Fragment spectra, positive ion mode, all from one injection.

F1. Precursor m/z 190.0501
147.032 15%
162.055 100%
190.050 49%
Likely formula C10H7NO3 ([M+H]+, ion C10H8NO3+). Collision energy 27.5.
Candidates for C10H7NO3 [M+H]+, with the chance of each: Kynurenic acid, O=C(O)c1cc(=O)c2ccccc2[nH]1, p=0.39 | none of these, p=0.61

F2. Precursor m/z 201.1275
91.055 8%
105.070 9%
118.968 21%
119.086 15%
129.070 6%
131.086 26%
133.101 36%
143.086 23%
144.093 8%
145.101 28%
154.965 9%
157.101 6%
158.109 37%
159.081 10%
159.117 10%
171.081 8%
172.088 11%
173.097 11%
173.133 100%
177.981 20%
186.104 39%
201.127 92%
Fragment formulas: 173.133 C13H17+, 145.101 C11H13+, 143.086 C11H11+, 133.101 C10H13+, 131.086 C10H11+, 119.086 C9H11+. Composition C14H17O+; not identified further. Collision energy 27.5.

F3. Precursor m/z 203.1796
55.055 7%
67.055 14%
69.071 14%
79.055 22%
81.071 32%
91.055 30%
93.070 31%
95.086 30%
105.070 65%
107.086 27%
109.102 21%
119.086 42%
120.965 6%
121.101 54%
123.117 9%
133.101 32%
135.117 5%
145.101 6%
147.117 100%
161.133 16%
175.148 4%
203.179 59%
Fragments: 147.117 C11H15+, 121.101 C9H13+, 119.086 C9H11+, 105.070 C8H9+. Composition C15H23+; not identified further. Collision energy 27.5.

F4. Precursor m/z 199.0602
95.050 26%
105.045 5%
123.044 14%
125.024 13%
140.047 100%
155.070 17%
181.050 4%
Fragments: 155.070 C8H11O3+, 95.050 C6H7O+. Syringic acid, C9H10O5, [M+H]+, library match (level 2). SMILES Oc1c(OC)cc(C(=O)O)cc1OC. Collision energy 27.5.

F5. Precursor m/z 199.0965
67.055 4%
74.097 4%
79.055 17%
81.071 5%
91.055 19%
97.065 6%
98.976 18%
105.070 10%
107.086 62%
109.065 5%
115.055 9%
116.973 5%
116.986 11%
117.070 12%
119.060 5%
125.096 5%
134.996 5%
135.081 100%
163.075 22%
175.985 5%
Fragments: 135.081 C9H11O+, 107.086 C8H11+. Likely formula C10H14O4 ([M+H]+, ion C10H15O4+). Collision energy 27.5.

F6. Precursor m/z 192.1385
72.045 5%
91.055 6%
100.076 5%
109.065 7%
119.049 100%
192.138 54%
Fragments: 119.049 C8H7O+, 109.065 C7H9O+. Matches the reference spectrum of DEET. Formula C12H17NO, ion [M+H]+, structure N(CC)(CC)C(=O)c1cccc(C)c1. Collision energy 27.5.

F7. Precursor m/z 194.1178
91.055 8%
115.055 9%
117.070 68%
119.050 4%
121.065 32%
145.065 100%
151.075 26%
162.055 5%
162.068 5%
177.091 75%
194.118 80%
Assigned ions: 177.091 C11H13O2+, 151.075 C9H11O2+, 145.065 C10H9O+, 117.070 C9H9+, 115.055 C9H7+, 91.055 C7H7+. [M+H]+, C11H15NO2, COc1cc2c(cc1O)CCNC2C, Salsoline [level 2] The isomer 6,7-Dimethoxy-1,2,3,4-tetrahydroisoquinoline (COc1cc2c(cc1OC)CNCC2) fits about as well. Collision energy 27.5.

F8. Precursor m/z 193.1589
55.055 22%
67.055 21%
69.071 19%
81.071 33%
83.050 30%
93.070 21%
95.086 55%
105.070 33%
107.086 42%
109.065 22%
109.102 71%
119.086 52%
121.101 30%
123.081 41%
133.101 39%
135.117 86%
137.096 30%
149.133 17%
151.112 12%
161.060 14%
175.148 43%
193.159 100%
Peaks explained: 135.117 C10H15+, 119.086 C9H11+, 109.102 C8H13+, 95.086 C7H11+. Composition C13H21O+; not identified further. Collision energy 27.5.
Candidates for C13H20O [M+H]+, with the chance of each: Ionone, CC(=O)C=CC1C(C)=CCCC1(C)C, p=0.12 | none of these, p=0.88

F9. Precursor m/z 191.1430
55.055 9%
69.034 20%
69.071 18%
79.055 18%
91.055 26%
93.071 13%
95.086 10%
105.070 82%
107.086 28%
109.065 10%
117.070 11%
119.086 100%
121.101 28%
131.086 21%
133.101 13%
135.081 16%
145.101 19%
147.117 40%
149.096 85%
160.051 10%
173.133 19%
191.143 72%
Fragments: 149.096 C10H13O+, 147.117 C11H15+, 119.086 C9H11+, 105.070 C8H9+. Composition C13H19O+; not identified further. Collision energy 27.5.

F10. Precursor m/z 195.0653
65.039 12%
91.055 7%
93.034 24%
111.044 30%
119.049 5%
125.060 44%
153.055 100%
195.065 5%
Peaks explained: 153.055 C8H9O3+, 125.060 C7H9O2+, 111.044 C6H7O2+, 93.034 C6H5O+. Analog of Vanillin (COc1cc(C=O)ccc1O); mass difference +42.0106, +C2H2O. That gives C10H10O4 ([M+H]+). Reads as an acetyl group added. The link is tentative. Collision energy 27.5.

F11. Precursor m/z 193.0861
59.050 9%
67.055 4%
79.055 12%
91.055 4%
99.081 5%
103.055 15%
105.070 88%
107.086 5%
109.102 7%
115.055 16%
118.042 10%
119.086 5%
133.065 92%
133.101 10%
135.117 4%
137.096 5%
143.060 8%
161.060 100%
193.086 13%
Fragments: 161.060 C10H9O2+, 133.065 C9H9O+, 115.055 C9H7+, 105.070 C8H9+, 103.055 C8H7+, 79.055 C6H7+. Composition C11H13O3+; not identified further. Collision energy 27.5.

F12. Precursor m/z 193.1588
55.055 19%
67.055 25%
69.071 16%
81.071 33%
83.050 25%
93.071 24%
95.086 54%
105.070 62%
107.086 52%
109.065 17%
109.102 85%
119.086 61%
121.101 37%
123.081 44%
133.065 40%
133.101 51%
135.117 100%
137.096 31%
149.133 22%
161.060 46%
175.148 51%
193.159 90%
Fragments: 135.117 C10H15+, 119.086 C9H11+, 109.102 C8H13+, 107.086 C8H11+, 105.070 C8H9+, 95.086 C7H11+. Composition C13H21O+; not identified further. Collision energy 27.5.
Candidates for C13H20O [M+H]+, with the chance of each: Ionone, CC(=O)C=CC1C(C)=CCCC1(C)C, p=0.12 | none of these, p=0.88

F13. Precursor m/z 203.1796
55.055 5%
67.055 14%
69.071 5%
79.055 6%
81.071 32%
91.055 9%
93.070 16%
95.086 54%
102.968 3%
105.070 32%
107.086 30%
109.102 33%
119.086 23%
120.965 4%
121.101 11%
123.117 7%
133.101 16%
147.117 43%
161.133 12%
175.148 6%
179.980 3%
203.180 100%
Assigned ions: 147.117 C11H15+, 109.102 C8H13+, 95.086 C7H11+, 81.071 C6H9+. Composition C15H23+; not identified further. Collision energy 27.5.

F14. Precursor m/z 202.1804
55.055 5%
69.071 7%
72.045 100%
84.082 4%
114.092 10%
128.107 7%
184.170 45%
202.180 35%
Main product ions: 184.170 C11H22NO+, 128.107 C7H14NO+, 114.092 C6H12NO+, 72.045 C3H6NO+. Likely formula C11H23NO2 ([M+H]+, ion C11H24NO2+). Collision energy 27.5.
Candidates for C11H23NO2 [M+H]+, with the chance of each: CN(C)C(=O)CCCCCCCCO (in silico), p=0.16 | none of these, p=0.84

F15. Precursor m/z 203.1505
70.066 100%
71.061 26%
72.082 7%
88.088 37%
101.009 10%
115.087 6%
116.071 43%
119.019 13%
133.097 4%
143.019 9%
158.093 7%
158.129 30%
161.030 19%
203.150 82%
Main product ions: 158.129 C7H16N3O+, 158.093 C6H12N3O2+, 116.071 C5H10NO2+, 88.088 C3H10N3+, 71.061 C3H7N2+, 70.066 C4H8N+. Likely formula C8H18N4O2 ([M+H]+, ion C8H19N4O2+). Likely class: Carboxylic acids and derivatives. Collision energy 27.5.
Candidates for C8H18N4O2 [M+H]+, with the chance of each: Symmetric dimethylarginine, CN=C(NC)NCCCC(N)C(=O)O, p=0.21 | none of these, p=0.79

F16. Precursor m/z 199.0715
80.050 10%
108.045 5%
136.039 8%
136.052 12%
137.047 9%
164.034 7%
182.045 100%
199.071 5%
Fragment formulas: 182.045 C8H8NO4+, 164.034 C8H6NO3+, 136.039 C7H6NO2+, 80.050 C5H6N+. Likely formula C8H10N2O4 ([M+H]+, ion C8H11N2O4+). Collision energy 27.5.
Candidates for C8H10N2O4 [M+H]+, with the chance of each: 4-(2-aminoethyl)-5-nitrobenzene-1,2-diol, NCCc1cc(O)c(O)cc1[N+](=O)[O-], p=0.27 | 4-(2-aminoethyl)-3-nitrobenzene-1,2-diol, NCCc1ccc(O)c(O)c1[N+](=O)[O-], p=0.07 | 5-(2-aminoethyl)-3-nitrobenzene-1,2-diol, NCCc1cc(O)c(O)c([N+](=O)[O-])c1, p=0.04 | none of these, p=0.62

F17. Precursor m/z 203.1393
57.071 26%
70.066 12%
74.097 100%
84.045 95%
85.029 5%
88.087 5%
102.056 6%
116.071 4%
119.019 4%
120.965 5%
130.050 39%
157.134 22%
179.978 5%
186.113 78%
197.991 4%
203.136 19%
Assigned ions: 84.045 C4H6NO+, 74.097 C4H12N+. Likely formula C9H18N2O3 ([M+H]+, ion C9H19N2O3+). Collision energy 27.5.
Candidates for C9H18N2O3 [M+H]+, with the chance of each: 2-amino-5-(butylamino)-5-oxopentanoic acid, CCCCNC(=O)CCC(N)C(=O)O, p=0.05 | 2-amino-5-(2-methylpropylamino)-5-oxopentanoic acid, CC(C)CNC(=O)CCC(N)C(=O)O (in silico), p=0.05 | none of these, p=0.90

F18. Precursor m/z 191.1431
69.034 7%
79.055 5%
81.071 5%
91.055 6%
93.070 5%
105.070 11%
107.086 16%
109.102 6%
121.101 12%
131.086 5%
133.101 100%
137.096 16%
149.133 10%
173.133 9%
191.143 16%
Fragment formulas: 137.096 C9H13O+, 133.101 C10H13+, 121.101 C9H13+, 107.086 C8H11+. Composition C13H19O+; not identified further. Collision energy 27.5.
Candidates, with the chance of each: CC1=CC(=O)CC(C)(C)C1C=CC(C)O as [M+H-H2O]+, p=0.08 | 4-(2,6,6-Trimethylcyclohexa-1,3-dienyl)but-3-en-2-one, CC(=O)C=CC1=C(C)C=CCC1(C)C as [M+H]+, p=0.05 | CC(=O)C=CC1C(C)=CCC(O)C1(C)C as [M+H-H2O]+, p=0.04 | Megastigmatrienone, C=CC=CC1C(C)=CC(=O)CC1(C)C as [M+H]+, p=0.03 | none of these, p=0.80

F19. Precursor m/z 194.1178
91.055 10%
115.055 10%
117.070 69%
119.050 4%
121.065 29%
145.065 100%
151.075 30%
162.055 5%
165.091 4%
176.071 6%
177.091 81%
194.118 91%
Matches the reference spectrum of Salsoline. Formula C11H15NO2, ion [M+H]+, structure COc1cc2c(cc1O)CCNC2C. Alternative with the same formula: 6,7-Dimethoxy-1,2,3,4-tetrahydroisoquinoline (COc1cc2c(cc1OC)CNCC2). Collision energy 27.5.

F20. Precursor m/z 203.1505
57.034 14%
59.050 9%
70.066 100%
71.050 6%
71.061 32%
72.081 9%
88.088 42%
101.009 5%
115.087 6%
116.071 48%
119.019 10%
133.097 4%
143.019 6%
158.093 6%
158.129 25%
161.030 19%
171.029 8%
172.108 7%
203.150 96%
Assigned ions: 116.071 C5H10NO2+, 88.088 C3H10N3+, 71.061 C3H7N2+, 70.066 C4H8N+. Likely formula C8H18N4O2 ([M+H]+, ion C8H19N4O2+). Likely class: Carboxylic acids and derivatives. Collision energy 27.5.
Candidates for C8H18N4O2 [M+H]+, with the chance of each: Symmetric dimethylarginine, CN=C(NC)NCCCC(N)C(=O)O, p=0.20 | none of these, p=0.80

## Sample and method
Organism listed for the study: Sagittaria trifolia
Instrument: Q Exactive
Study: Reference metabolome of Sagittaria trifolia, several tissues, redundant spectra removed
